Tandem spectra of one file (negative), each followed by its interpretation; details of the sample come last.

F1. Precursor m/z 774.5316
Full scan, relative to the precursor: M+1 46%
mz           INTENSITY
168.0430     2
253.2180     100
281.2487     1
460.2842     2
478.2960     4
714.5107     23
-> Fragments are those of a phosphatidylcholine. Mass fits PC 16:1_16:1, C40H76NO8P, as [M+HCOO]-. RT 492 s. Collision energy 25.
Peak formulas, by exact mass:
m/z 714.5107 C39H73NO8P- (C2H4O2 lost)
m/z 253.2180 C16H29O2-

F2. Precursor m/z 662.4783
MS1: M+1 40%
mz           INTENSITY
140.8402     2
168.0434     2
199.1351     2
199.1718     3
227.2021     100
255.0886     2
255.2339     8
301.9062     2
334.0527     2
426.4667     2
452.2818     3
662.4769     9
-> Likely formula C35H70NO8P ([M-H]-, ion C35H69NO8P-). Likely class: Glycerophospholipids. RT 489 s. Collision energy 25.
Peak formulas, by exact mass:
m/z 662.4769 precursor
m/z 255.2339 C16H31O2-
m/z 227.2021 C14H27O2-

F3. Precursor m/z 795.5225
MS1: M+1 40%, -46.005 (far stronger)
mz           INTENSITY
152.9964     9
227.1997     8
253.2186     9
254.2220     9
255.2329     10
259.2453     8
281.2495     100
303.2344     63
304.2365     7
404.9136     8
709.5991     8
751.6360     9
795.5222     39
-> Head-group and chain ions give phosphatidylglycerol (or its isomer BMP): PG 18:1_20:4, C44H77O10P, [M-H]-. Chain lengths come from the fragments; sn-positions and double-bond positions are open. RT 488 s. Collision energy 25.
Peak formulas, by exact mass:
m/z 795.5222 precursor
m/z 303.2344 C20H31O2-
m/z 281.2495 C18H33O2-
m/z 255.2329 C16H31O2-
m/z 253.2186 C16H29O2-
m/z 152.9964 C3H6O5P-

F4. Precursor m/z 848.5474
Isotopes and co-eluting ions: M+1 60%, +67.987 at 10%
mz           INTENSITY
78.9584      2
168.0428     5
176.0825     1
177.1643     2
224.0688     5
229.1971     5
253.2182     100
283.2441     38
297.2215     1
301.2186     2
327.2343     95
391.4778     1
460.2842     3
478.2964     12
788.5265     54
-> Lipid: PC 16:1_22:6 (C46H78NO8P, [M+HCOO]-). RT 486 s. Collision energy 25.
Peak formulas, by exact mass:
m/z 788.5265 C45H75NO8P- (C2H4O2 lost)
m/z 327.2343 C22H31O2-
m/z 283.2441 C21H31-
m/z 253.2182 C16H29O2-
m/z 229.1971 C17H25-
m/z 168.0428 C4H11NO4P-

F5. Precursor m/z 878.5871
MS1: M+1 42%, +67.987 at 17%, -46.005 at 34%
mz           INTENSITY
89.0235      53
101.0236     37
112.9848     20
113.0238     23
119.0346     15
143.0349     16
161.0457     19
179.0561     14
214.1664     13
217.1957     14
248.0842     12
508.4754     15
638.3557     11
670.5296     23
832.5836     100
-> The ion is C45H84NO15-. Likely class: Sphingolipids. RT 479 s. Collision energy 25.
Peak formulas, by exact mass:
m/z 832.5836 C44H82NO13- (CH2O2 lost)
m/z 670.5296 C38H72NO8-
m/z 508.4754 C32H62NO3-
m/z 248.0842 C17H12O2-•
m/z 179.0561 C6H11O6-
m/z 161.0457 C6H9O5-
m/z 143.0349 C6H7O4-
m/z 119.0346 C4H7O4-
m/z 113.0238 C5H5O3-

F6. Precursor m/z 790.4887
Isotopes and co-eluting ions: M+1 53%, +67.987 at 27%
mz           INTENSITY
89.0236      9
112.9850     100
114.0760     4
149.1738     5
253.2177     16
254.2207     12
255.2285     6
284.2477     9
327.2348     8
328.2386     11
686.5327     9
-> The ion is C38H74NNaO12P-. This ion alone may not settle the call. RT 483 s. Collision energy 25.
Peak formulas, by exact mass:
m/z 327.2348 C22H31O2-
m/z 253.2177 C16H29O2-
m/z 112.9850 C2H2NaO4-

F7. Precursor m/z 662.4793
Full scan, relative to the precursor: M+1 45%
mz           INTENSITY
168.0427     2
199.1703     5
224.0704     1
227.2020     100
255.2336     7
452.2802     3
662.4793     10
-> The ion is C35H69NO8P-. Likely class: Glycerophospholipids. RT 481 s. Collision energy 25.
Peak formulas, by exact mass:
m/z 662.4793 precursor
m/z 255.2336 C16H31O2-
m/z 227.2020 C14H27O2-
m/z 199.1703 C12H23O2-

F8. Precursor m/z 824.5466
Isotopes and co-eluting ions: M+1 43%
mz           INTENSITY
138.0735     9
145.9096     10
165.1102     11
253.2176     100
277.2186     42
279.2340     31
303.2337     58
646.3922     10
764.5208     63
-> Likely formula C44H78NO8P ([M+HCOO]-, ion C45H79NO10P-). Likely class: Glycerophospholipids. RT 486 s. Collision energy 25.
Peak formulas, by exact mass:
m/z 303.2337 C20H31O2-
m/z 279.2340 C18H31O2-
m/z 277.2186 C18H29O2-
m/z 253.2176 C16H29O2-

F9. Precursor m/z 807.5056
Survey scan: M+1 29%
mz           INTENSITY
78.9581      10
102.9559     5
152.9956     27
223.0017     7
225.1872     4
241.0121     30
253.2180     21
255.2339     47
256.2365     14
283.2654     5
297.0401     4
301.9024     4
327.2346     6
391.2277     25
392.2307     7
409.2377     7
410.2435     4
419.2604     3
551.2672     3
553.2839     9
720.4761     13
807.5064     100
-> Lipid: PI 16:0_16:1 (C41H77O13P, [M-H]-). RT 491 s. Collision energy 25.
Peak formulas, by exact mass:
m/z 807.5064 precursor
m/z 419.2604 C28H35O3-
m/z 409.2377 C19H38O7P-
m/z 391.2277 C19H36O6P-
m/z 327.2346 C22H31O2-
m/z 283.2654 C18H35O2-
m/z 255.2339 C16H31O2-
m/z 253.2180 C16H29O2-
m/z 241.0121 C6H10O8P-
m/z 225.1872 C14H25O2-
m/z 223.0017 C6H8O7P-
m/z 152.9956 C3H6O5P-

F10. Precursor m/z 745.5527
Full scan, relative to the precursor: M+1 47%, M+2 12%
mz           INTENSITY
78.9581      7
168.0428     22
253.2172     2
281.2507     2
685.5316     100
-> Level 3: SM 34:2;O2 | C39H77N2O6P | [M+HCOO]-. RT 486 s. Collision energy 25.
Peak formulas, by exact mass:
m/z 685.5316 C38H74N2O6P- (C2H4O2 lost)
m/z 168.0428 C4H11NO4P-

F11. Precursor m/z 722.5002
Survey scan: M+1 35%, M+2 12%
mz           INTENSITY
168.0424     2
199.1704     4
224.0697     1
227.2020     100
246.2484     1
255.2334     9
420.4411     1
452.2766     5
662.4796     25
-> Head-group and chain ions give phosphatidylcholine: PC 14:0_14:0, C36H72NO8P, [M+HCOO]-. RT 489 s. Collision energy 25.
Peak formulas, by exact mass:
m/z 662.4796 C35H69NO8P- (C2H4O2 lost)
m/z 255.2334 C16H31O2-
m/z 227.2020 C14H27O2-
m/z 199.1704 C12H23O2-

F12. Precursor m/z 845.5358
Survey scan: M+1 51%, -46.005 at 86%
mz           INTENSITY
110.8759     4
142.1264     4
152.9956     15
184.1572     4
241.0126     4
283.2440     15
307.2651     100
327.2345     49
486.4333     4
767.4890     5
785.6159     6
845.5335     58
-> Head-group and chain ions give phosphatidylglycerol (or its isomer BMP): PG 20:2_22:6, C48H79O10P, [M-H]-. RT 482 s. Collision energy 25.
Peak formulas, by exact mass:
m/z 845.5335 precursor
m/z 767.4890 C42H72O10P- (C6H6 lost)
m/z 327.2345 C22H31O2-
m/z 307.2651 C20H35O2-
m/z 283.2440 C21H31-
m/z 241.0126 C6H10O8P-
m/z 152.9956 C3H6O5P-

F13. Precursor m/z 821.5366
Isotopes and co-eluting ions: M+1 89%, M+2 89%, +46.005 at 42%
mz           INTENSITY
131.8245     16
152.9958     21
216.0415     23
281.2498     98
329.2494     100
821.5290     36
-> [M-H]- of PG 18:1_22:5, C46H79O10P (rule-based lipid annotation). RT 486 s. Collision energy 25.
Peak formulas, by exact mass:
m/z 821.5290 precursor
m/z 329.2494 C22H33O2-
m/z 281.2498 C18H33O2-
m/z 152.9958 C3H6O5P-

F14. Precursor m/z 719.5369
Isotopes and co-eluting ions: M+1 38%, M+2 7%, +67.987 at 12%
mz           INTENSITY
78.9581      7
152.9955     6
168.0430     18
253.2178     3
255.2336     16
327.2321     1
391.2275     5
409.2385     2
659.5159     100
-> Fragments are those of a sphingomyelin. Mass fits SM 32:1;O2, C37H75N2O6P, as [M+HCOO]-. RT 482 s. Collision energy 25.
Peak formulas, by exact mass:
m/z 659.5159 C36H72N2O6P- (C2H4O2 lost)
m/z 391.2275 C19H36O6P-
m/z 255.2336 C16H31O2-
m/z 168.0430 C4H11NO4P-

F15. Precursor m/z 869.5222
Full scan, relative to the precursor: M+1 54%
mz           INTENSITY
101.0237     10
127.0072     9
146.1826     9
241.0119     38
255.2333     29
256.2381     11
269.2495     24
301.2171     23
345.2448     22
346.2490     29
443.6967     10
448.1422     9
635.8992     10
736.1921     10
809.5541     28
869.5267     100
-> Level 3: PI 17:0_20:5 | C46H79O13P | [M-H]-. RT 480 s. Collision energy 25.
Peak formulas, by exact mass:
m/z 869.5267 precursor
m/z 345.2448 C22H33O3-
m/z 269.2495 C17H33O2-
m/z 255.2333 C16H31O2-
m/z 241.0119 C6H10O8P-

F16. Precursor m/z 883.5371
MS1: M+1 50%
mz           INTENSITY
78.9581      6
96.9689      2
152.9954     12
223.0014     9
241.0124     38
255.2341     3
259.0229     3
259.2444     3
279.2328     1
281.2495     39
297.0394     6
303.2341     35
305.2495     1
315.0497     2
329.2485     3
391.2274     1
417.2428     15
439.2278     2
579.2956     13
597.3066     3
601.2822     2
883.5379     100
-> phosphatidylinositol; PI 18:1_20:4; C47H81O13P; [M-H]-. RT 492 s. Collision energy 25.
Peak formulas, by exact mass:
m/z 883.5379 precursor
m/z 597.3066 C27H50O12P-
m/z 579.2956 C27H48O11P-
m/z 439.2278 C23H36O6P-
m/z 417.2428 C21H38O6P-
m/z 315.0497 C9H16O10P-
m/z 303.2341 C20H31O2-
m/z 297.0394 C9H14O9P-
m/z 281.2495 C18H33O2-
m/z 259.2444 C19H31-
m/z 259.0229 C6H12O9P-
m/z 255.2341 C16H31O2-
m/z 241.0124 C6H10O8P-
m/z 223.0014 C6H8O7P-
m/z 152.9954 C3H6O5P-
m/z 96.9689 H2O4P-

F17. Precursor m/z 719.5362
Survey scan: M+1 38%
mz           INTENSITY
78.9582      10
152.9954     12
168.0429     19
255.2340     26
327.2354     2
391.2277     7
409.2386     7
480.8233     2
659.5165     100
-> sphingomyelin; SM 32:1;O2; C37H75N2O6P; [M+HCOO]-. Sum composition; the individual chains are not resolved. RT 488 s. Collision energy 25.
Peak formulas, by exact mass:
m/z 659.5165 C36H72N2O6P- (C2H4O2 lost)
m/z 391.2277 C19H36O6P-
m/z 255.2340 C16H31O2-
m/z 168.0429 C4H11NO4P-

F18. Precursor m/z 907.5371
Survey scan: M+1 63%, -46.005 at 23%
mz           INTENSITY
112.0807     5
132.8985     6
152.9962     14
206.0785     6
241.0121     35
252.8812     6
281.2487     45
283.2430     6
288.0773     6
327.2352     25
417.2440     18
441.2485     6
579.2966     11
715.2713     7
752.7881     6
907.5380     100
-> PI 18:1_22:6, C49H81O13P, [M-H]-; phosphatidylinositol by its class-specific fragments. Chain lengths come from the fragments; sn-positions and double-bond positions are open. RT 487 s. Collision energy 25.
Peak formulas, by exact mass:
m/z 907.5380 precursor
m/z 579.2966 C27H48O11P-
m/z 417.2440 C28H33O3-
m/z 288.0773 C12H17O6P-•
m/z 283.2430 C21H31-
m/z 281.2487 C18H33O2-
m/z 241.0121 C6H10O8P-
m/z 152.9962 C3H6O5P-

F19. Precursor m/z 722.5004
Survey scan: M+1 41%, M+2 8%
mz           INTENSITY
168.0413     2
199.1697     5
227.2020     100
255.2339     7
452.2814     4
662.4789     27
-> PC 14:0_14:0, C36H72NO8P, [M+HCOO]-; phosphatidylcholine by its class-specific fragments. Branching and the place of the chain on the backbone are not determined. RT 483 s. Collision energy 25.
Peak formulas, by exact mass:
m/z 662.4789 C35H69NO8P- (C2H4O2 lost)
m/z 255.2339 C16H31O2-
m/z 227.2020 C14H27O2-

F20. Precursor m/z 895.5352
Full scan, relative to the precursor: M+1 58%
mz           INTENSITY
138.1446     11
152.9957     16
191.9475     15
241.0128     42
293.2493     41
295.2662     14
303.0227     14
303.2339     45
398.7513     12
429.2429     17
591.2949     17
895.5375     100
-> Lipid: PI 19:2_20:4 (C48H81O13P, [M-H]-). RT 490 s. Collision energy 25.
Peak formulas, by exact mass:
m/z 895.5375 precursor
m/z 591.2949 C28H48O11P-
m/z 429.2429 C22H38O6P-
m/z 303.2339 C20H31O2-
m/z 293.2493 C19H33O2-
m/z 241.0128 C6H10O8P-
m/z 191.9475 C4HO7P-•
m/z 152.9957 C3H6O5P-

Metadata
Organism or sample type: Homo sapiens
Mass spectrometer: ABI Sciex 6600 TripleTOF
Preparation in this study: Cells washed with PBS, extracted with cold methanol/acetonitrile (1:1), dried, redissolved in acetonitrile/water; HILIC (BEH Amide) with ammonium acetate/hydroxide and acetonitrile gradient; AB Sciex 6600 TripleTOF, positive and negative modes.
Genotype: circLARP2 knockout
Strain: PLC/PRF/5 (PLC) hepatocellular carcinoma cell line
Material: Cultured cells
Sample: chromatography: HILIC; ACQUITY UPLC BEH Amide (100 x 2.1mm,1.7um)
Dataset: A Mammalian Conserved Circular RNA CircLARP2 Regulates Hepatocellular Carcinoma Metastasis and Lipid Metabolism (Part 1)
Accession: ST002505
